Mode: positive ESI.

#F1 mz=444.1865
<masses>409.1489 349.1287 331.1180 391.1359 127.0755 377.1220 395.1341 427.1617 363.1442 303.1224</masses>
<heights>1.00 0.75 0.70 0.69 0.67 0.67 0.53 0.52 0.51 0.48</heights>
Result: Likely formula C20H26O10 ([M+NH4]+, ion C20H30NO10+). (p = 0.95). RT = 5.0 min.
Peak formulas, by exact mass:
  127.0755: C7H11O2+
  303.1224: C17H19O5+
  331.1180: C18H19O6+
  349.1287: C18H21O7+ loss of C2H9NO3
  363.1442: C19H23O7+ loss of CH7NO3
  395.1341: C19H23O9+ loss of CH7NO
  409.1489: C20H25O9+ loss of H2O + NH3
  427.1617: C20H27O10+ loss of NH3

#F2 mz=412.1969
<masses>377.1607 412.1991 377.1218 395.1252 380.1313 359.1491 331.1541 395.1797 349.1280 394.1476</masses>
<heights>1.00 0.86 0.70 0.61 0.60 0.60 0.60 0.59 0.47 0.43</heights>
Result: The ion is C20H30NO8+. (p = 0.99). RT = 5.0 min.
Peak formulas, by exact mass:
  331.1541: C19H23O5+ loss of CH7NO3
  349.1280: C18H21O7+ loss of C2H9NO
  359.1491: C20H23O6+ loss of 2 H2O + NH3
  377.1607: C20H25O7+ loss of H2O + NH3
  412.1991: C20H30NO8+ precursor

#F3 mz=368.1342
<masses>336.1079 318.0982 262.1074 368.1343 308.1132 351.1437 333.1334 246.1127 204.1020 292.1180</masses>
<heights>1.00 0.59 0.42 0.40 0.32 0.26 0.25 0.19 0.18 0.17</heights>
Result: Tentative composition C17H22NO8+. (p = 0.88). RT = 5.0 min.
Peak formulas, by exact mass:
  204.1020: C12H14NO2+
  246.1127: C14H16NO3+
  262.1074: C14H16NO4+
  292.1180: C15H18NO5+ loss of C2H4O3
  308.1132: C15H18NO6+ loss of C2H4O2
  318.0982: C16H16NO6+ loss of CH6O2
  336.1079: C16H18NO7+ loss of CH4O
  368.1343: C17H22NO8+ precursor

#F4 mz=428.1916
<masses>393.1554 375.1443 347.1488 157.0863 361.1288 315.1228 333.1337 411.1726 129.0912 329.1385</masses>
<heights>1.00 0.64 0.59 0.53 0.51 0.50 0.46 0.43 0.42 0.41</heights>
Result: Likely formula C20H26O9 ([M+NH4]+, ion C20H30NO9+). (p = 0.97). RT = 5.0 min.
Peak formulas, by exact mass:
  129.0912: C7H13O2+
  157.0863: C8H13O3+
  315.1228: C18H19O5+
  329.1385: C19H21O5+ loss of CH9NO4
  333.1337: C18H21O6+ loss of C2H9NO3
  347.1488: C19H23O6+ loss of CH7NO3
  361.1288: C19H21O7+ loss of CH9NO2
  375.1443: C20H23O7+ loss of 2 H2O + NH3
  393.1554: C20H25O8+ loss of H2O + NH3

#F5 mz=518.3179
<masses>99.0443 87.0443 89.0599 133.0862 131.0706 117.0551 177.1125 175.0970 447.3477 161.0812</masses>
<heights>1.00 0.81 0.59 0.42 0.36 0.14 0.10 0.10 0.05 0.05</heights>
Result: Likely formula C22H44O12 ([M+NH4]+, ion C22H48NO12+). (p = 0.97). RT = 5.1 min.
Candidates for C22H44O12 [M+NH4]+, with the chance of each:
  47% COC(=O)CCOCCOCCOCCOCCOCCOCCOCCOCCOCCO
  4% COCCOCCOCCOCCOCCOCCOCCOCCOCCOCCC(=O)O
  49% something else
Peak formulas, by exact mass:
  87.0443: C4H7O2+
  89.0599: C4H9O2+
  99.0443: C5H7O2+
  117.0551: C5H9O3+
  131.0706: C6H11O3+
  133.0862: C6H13O3+
  161.0812: C7H13O4+
  175.0970: C8H15O4+
  177.1125: C8H17O4+

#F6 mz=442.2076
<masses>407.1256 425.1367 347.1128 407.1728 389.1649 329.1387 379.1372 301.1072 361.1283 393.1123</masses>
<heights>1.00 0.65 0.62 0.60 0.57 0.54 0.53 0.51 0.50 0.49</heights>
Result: No annotation. RT = 5.1 min

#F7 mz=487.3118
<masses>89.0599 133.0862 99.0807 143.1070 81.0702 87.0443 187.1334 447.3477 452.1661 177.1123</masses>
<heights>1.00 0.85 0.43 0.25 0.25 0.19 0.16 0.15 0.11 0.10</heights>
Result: Likely formula C22H46O11 ([M+H]+, ion C22H47O11+). (p = 0.92). RT = 5.1 min.
Peak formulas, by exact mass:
  81.0702: C6H9+
  87.0443: C4H7O2+
  89.0599: C4H9O2+
  99.0807: C6H11O+
  133.0862: C6H13O3+
  143.1070: C8H15O2+
  177.1123: C8H17O4+
  187.1334: C10H19O3+

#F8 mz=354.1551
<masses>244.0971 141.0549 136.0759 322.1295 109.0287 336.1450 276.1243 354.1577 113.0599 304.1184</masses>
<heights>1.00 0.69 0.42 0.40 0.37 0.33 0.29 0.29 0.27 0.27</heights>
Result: The ion is C17H24NO7+. Class: Carboxylic acids and derivatives. (p = 1.00). RT = 5.2 min.
Peak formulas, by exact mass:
  109.0287: C6H5O2+
  113.0599: C6H9O2+
  136.0759: C8H10NO+
  141.0549: C7H9O3+
  244.0971: C14H14NO3+
  276.1243: C15H18NO4+ loss of C2H6O3
  304.1184: C16H18NO5+ loss of CH6O2
  322.1295: C16H20NO6+ loss of CH4O
  336.1450: C17H22NO6+ loss of H2O
  354.1577: C17H24NO7+ precursor

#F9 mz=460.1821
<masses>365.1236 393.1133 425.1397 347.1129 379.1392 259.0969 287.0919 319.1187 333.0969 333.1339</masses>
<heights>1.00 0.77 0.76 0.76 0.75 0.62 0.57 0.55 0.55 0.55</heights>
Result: The ion is C20H30NO11+. (p = 0.99). RT = 5.2 min.
Peak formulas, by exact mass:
  319.1187: C17H19O6+
  333.0969: C17H17O7+
  333.1339: C18H21O6+
  347.1129: C18H19O7+
  365.1236: C18H21O8+ loss of C2H9NO3
  379.1392: C19H23O8+ loss of CH7NO3

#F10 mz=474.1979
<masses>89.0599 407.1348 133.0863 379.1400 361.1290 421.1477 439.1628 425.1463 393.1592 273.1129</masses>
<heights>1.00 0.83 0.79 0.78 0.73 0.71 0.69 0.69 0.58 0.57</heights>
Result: The ion is C21H32NO11+. (p = 0.93). RT = 5.2 min.
Peak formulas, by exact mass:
  89.0599: C4H9O2+
  133.0863: C6H13O3+
  361.1290: C19H21O7+
  379.1400: C19H23O8+ loss of C2H9NO3
  407.1348: C20H23O9+ loss of CH9NO2

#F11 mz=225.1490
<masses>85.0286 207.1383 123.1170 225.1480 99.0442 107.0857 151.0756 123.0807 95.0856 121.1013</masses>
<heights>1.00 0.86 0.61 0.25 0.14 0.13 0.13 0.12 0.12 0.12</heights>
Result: The ion is C13H21O3+. (p = 1.00). RT = 5.2 min.
Peak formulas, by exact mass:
  85.0286: C4H5O2+
  95.0856: C7H11+
  99.0442: C5H7O2+
  107.0857: C8H11+
  121.1013: C9H13+
  123.0807: C8H11O+
  123.1170: C9H15+
  151.0756: C9H11O2+ loss of C4H10O
  207.1383: C13H19O2+ loss of H2O
  225.1480: C13H21O3+ precursor

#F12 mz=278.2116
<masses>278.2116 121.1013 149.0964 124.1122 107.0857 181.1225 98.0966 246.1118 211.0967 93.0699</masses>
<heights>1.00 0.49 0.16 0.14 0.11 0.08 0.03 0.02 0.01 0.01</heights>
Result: The ion is C17H28NO2+. (p = 0.99). RT = 5.2 min.
Peak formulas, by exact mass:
  98.0966: C6H12N+
  107.0857: C8H11+
  121.1013: C9H13+
  124.1122: C8H14N+
  149.0964: C10H13O+
  181.1225: C11H17O2+ loss of C6H11N
  278.2116: C17H28NO2+ precursor

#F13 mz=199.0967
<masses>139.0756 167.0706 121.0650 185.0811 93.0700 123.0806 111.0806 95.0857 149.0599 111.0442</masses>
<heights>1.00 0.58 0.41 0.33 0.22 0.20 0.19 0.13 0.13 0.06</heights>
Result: Likely formula C10H14O4 ([M+H]+, ion C10H15O4+). (p = 0.95). RT = 5.2 min.
Peak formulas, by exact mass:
  93.0700: C7H9+
  95.0857: C7H11+
  111.0442: C6H7O2+ loss of C4H8O2
  111.0806: C7H11O+ loss of C3H4O3
  121.0650: C8H9O+ loss of C2H6O3
  123.0806: C8H11O+ loss of C2H4O3
  139.0756: C8H11O2+ loss of C2H4O2
  149.0599: C9H9O2+ loss of CH6O2
  167.0706: C9H11O3+ loss of CH4O
  185.0811: C9H13O4+ loss of CH2

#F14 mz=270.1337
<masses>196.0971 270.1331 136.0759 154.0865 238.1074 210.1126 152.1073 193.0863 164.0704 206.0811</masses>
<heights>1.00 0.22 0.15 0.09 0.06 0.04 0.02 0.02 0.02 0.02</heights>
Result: The ion is C13H20NO5+. (p = 1.00). RT = 5.3 min.
Peak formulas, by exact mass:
  136.0759: C8H10NO+
  154.0865: C8H12NO2+
  196.0971: C10H14NO3+ loss of C3H6O2
  238.1074: C12H16NO4+ loss of CH4O
  270.1331: C13H20NO5+ precursor

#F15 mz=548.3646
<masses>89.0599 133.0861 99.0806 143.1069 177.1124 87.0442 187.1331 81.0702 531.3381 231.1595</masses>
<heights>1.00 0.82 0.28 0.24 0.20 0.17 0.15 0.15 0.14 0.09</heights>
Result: Likely formula C24H50O12 ([M+NH4]+, ion C24H54NO12+). Class: Organooxygen compounds. (p = 0.99). RT = 5.3 min.
Peak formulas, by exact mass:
  81.0702: C6H9+
  87.0442: C4H7O2+
  89.0599: C4H9O2+
  99.0806: C6H11O+
  133.0861: C6H13O3+
  143.1069: C8H15O2+
  177.1124: C8H17O4+
  187.1331: C10H19O3+
  231.1595: C12H23O4+
  531.3381: C24H51O12+ loss of NH3

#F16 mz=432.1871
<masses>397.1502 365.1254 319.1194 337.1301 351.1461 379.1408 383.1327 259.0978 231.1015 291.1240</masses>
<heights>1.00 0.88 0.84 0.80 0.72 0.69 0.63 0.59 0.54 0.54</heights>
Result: Likely formula C19H26O10 ([M+NH4]+, ion C19H30NO10+). (p = 0.94). RT = 5.3 min.
Peak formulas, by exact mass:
  231.1015: C14H15O3+
  291.1240: C16H19O5+
  383.1327: C18H23O9+ loss of CH7NO
  397.1502: C19H25O9+ loss of H2O + NH3

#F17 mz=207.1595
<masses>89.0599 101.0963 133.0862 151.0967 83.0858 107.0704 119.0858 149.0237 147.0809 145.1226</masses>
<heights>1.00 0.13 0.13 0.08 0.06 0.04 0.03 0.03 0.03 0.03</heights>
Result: C10H22O4, seen as [M+H]+; assigned to Triethylene glycol monobutyl ether, CCCCOCCOCCOCCO. Class: Organooxygen compounds. (p = 0.97). RT = 5.3 min.
Candidates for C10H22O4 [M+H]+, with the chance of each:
  97% Triethylene glycol monobutyl ether, CCCCOCCOCCOCCO
  3% something else
Peak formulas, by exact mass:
  83.0858: C6H11+
  89.0599: C4H9O2+ from *CCOCCO
  101.0963: C6H13O+ from *CCOCCCC
  133.0862: C6H13O3+ from *CCOCCOCCO
  151.0967: C6H15O4+ from *OCCOCCOCCO

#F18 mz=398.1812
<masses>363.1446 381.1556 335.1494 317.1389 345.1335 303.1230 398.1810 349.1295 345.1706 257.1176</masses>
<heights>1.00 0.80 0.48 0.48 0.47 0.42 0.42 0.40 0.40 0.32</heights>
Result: Likely formula C19H24O8 ([M+NH4]+, ion C19H28NO8+). (p = 0.96). RT = 5.3 min.
Peak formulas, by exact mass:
  257.1176: C16H17O3+
  303.1230: C17H19O5+ loss of C2H9NO3
  317.1389: C18H21O5+ loss of CH7NO3
  335.1494: C18H23O6+ loss of CH5NO2
  345.1335: C19H21O6+ loss of 2 H2O + NH3
  349.1295: C18H21O7+ loss of CH7NO
  363.1446: C19H23O7+ loss of H2O + NH3
  381.1556: C19H25O8+ loss of NH3
  398.1810: C19H28NO8+ precursor

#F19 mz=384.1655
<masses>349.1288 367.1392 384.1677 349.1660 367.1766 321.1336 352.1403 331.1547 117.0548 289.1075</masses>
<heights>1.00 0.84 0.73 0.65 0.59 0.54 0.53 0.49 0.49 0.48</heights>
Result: The ion is C18H26NO8+. (p = 0.99). RT = 5.3 min.
Peak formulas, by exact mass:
  117.0548: C5H9O3+
  289.1075: C16H17O5+ loss of C2H9NO3
  321.1336: C17H21O6+ loss of CH5NO2
  349.1288: C18H21O7+ loss of H2O + NH3
  352.1403: C17H22NO7+ loss of CH4O
  367.1392: C18H23O8+ loss of NH3
  384.1677: C18H26NO8+ precursor

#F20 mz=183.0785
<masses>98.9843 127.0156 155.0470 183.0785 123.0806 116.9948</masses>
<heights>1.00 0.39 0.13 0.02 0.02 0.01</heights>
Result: C6H15O4P, seen as [M+H]+; assigned to Triethyl phosphate, CCOP(=O)(OCC)OCC. (p = 0.98). RT = 5.4 min.
Candidates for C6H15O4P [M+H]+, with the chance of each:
  98% Triethyl phosphate, CCOP(=O)(OCC)OCC
  2% something else
Peak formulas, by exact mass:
  98.9843: H4O4P+ loss of C6H12
  127.0156: C2H8O4P+ loss of C4H8
  155.0470: C4H12O4P+ loss of C2H4
  183.0785: C6H16O4P+ precursor

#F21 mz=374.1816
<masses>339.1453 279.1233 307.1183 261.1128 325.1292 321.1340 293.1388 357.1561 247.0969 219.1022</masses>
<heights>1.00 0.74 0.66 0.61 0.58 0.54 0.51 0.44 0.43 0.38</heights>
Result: The ion is C17H28NO8+. (p = 0.99). RT = 5.4 min.
Peak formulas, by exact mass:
  247.0969: C14H15O4+
  261.1128: C15H17O4+
  279.1233: C15H19O5+ loss of C2H9NO3
  293.1388: C16H21O5+ loss of CH7NO3
  307.1183: C16H19O6+ loss of CH9NO2
  321.1340: C17H21O6+ loss of 2 H2O + NH3
  325.1292: C16H21O7+ loss of CH7NO
  339.1453: C17H23O7+ loss of H2O + NH3
  357.1561: C17H25O8+ loss of NH3

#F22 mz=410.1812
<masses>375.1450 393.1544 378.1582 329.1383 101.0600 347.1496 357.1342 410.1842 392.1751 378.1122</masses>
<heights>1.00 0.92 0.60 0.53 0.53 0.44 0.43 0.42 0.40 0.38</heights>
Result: Likely formula C20H24O8 ([M+NH4]+, ion C20H28NO8+). (p = 0.99). RT = 5.4 min.
Candidates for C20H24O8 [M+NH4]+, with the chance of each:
  6% CC1C(=O)OC2CC34C5CC(C(C)(C)C)C36CC(=O)OC6OC4(C(=O)O5)C21O
  4% CC1C(=O)OC2C1C13OC4OC(=O)CC45C(C(C)(C)C)CC(OC1=O)C35C2O
  90% something else
Peak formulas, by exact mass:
  101.0600: C5H9O2+
  329.1383: C19H21O5+ loss of CH7NO3
  347.1496: C19H23O6+ loss of CH5NO2
  357.1342: C20H21O6+ loss of 2 H2O + NH3
  375.1450: C20H23O7+ loss of H2O + NH3
  393.1544: C20H25O8+ loss of NH3
  410.1842: C20H28NO8+ precursor

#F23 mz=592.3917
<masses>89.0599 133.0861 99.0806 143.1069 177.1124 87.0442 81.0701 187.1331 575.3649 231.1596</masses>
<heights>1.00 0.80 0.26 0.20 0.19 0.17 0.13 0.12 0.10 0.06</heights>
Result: Likely formula C26H54O13 ([M+NH4]+, ion C26H58NO13+). Class: Organooxygen compounds. (p = 0.99). RT = 5.4 min.
Peak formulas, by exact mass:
  81.0701: C6H9+
  87.0442: C4H7O2+
  89.0599: C4H9O2+
  99.0806: C6H11O+
  133.0861: C6H13O3+
  143.1069: C8H15O2+
  177.1124: C8H17O4+
  187.1331: C10H19O3+
  231.1596: C12H23O4+
  575.3649: C26H55O13+ loss of NH3

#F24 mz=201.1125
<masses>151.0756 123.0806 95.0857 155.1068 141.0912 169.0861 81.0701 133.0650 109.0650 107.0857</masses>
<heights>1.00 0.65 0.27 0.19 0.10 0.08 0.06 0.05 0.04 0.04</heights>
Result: The ion is C10H17O4+. Possibly formed in the source. (p = 1.00). RT = 5.4 min.
Peak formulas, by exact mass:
  81.0701: C6H9+
  95.0857: C7H11+
  107.0857: C8H11+ loss of C2H6O4
  109.0650: C7H9O+ loss of C3H8O3
  123.0806: C8H11O+ loss of C2H6O3
  133.0650: C9H9O+ loss of CH8O3
  141.0912: C8H13O2+ loss of C2H4O2
  151.0756: C9H11O2+ loss of CH6O2
  155.1068: C9H15O2+ loss of CH2O2
  169.0861: C9H13O3+ loss of CH4O

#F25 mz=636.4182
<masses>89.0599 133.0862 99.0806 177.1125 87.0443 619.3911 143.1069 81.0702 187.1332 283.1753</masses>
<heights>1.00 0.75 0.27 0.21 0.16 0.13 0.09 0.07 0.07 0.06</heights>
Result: Likely formula C28H58O14 ([M+NH4]+, ion C28H62NO14+). (p = 0.99). RT = 5.5 min.
Peak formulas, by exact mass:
  81.0702: C6H9+
  87.0443: C4H7O2+
  89.0599: C4H9O2+
  99.0806: C6H11O+
  133.0862: C6H13O3+
  143.1069: C8H15O2+
  177.1125: C8H17O4+
  187.1332: C10H19O3+
  283.1753: C12H27O7+
  619.3911: C28H59O14+ loss of NH3

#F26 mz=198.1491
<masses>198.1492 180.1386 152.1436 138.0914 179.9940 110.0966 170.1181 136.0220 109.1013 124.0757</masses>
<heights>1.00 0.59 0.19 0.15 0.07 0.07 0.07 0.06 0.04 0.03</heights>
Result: The ion is C11H20NO2+. (p = 1.00). RT = 5.5 min.
Peak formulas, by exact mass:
  109.1013: C8H13+ loss of C3H7NO2
  110.0966: C7H12N+ loss of C4H8O2
  124.0757: C7H10NO+ loss of C4H10O
  138.0914: C8H12NO+ loss of C3H8O
  152.1436: C10H18N+ loss of CH2O2
  170.1181: C9H16NO2+ loss of C2H4
  180.1386: C11H18NO+ loss of H2O
  198.1492: C11H20NO2+ precursor

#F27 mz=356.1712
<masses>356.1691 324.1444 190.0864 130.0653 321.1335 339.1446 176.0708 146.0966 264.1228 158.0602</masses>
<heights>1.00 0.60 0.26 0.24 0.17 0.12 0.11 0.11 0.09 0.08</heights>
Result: The ion is C17H26NO7+. (p = 1.00). RT = 5.6 min.
Peak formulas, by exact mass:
  158.0602: C10H8NO+
  176.0708: C10H10NO2+
  190.0864: C11H12NO2+
  264.1228: C14H18NO4+ loss of C3H8O3
  321.1335: C17H21O6+ loss of H2O + NH3
  324.1444: C16H22NO6+ loss of CH4O
  339.1446: C17H23O7+ loss of NH3
  356.1691: C17H26NO7+ precursor

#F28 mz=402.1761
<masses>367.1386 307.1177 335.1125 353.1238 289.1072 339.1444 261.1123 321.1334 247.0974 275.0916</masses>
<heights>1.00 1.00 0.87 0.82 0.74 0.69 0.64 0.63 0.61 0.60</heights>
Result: Likely formula C18H24O9 ([M+NH4]+, ion C18H28NO9+). (p = 0.96). RT = 5.6 min.
Peak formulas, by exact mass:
  261.1123: C15H17O4+
  275.0916: C15H15O5+
  289.1072: C16H17O5+
  307.1177: C16H19O6+ loss of C2H9NO3
  321.1334: C17H21O6+ loss of CH7NO3
  335.1125: C17H19O7+ loss of CH9NO2
  339.1444: C17H23O7+ loss of CH5NO2
  353.1238: C17H21O8+ loss of CH7NO
  367.1386: C18H23O8+ loss of H2O + NH3

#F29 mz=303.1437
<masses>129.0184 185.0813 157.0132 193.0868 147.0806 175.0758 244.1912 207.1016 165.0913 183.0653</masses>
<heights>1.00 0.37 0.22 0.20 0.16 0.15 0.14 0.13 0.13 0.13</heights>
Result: The ion is C14H23O7+. This ion alone may not settle the call. (p = 0.94). RT = 5.8 min.
Peak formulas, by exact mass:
  129.0184: C5H5O4+
  147.0806: C10H11O+
  157.0132: C6H5O5+
  165.0913: C10H13O2+
  175.0758: C11H11O2+
  183.0653: C9H11O4+
  185.0813: C9H13O4+
  193.0868: C11H13O3+
  207.1016: C12H15O3+ loss of C2H8O4

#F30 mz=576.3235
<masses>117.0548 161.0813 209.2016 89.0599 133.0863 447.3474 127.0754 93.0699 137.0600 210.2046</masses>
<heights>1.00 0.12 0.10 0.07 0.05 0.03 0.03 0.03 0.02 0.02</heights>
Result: Likely formula C24H46O14 ([M+NH4]+, ion C24H50NO14+). Class: Carboxylic acids and derivatives. (p = 0.93). RT = 5.8 min.
Candidates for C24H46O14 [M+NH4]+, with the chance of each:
  24% O=C(O)CCOCCOCCOCCOCCOCCOCCOCCOCCOCCOCCC(=O)O
  22% COC(=O)COCCOCCOCCOCCOCCOCCOCCOCCOCCOCC(=O)OC
  54% something else
Peak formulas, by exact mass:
  89.0599: C4H9O2+
  117.0548: C5H9O3+
  133.0863: C6H13O3+
  161.0813: C7H13O4+

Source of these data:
Source given for the study: Coral reef
Preparation in this study: Solid-phase extraction of dissolved organic matter from seawater incubations; LC-MS/MS on Q Exactive; feature-based molecular networking with MZmine2.
Material: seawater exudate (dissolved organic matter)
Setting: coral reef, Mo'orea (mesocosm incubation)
Data set: IIN - Coral Reef Metabolites Moorea
MassIVE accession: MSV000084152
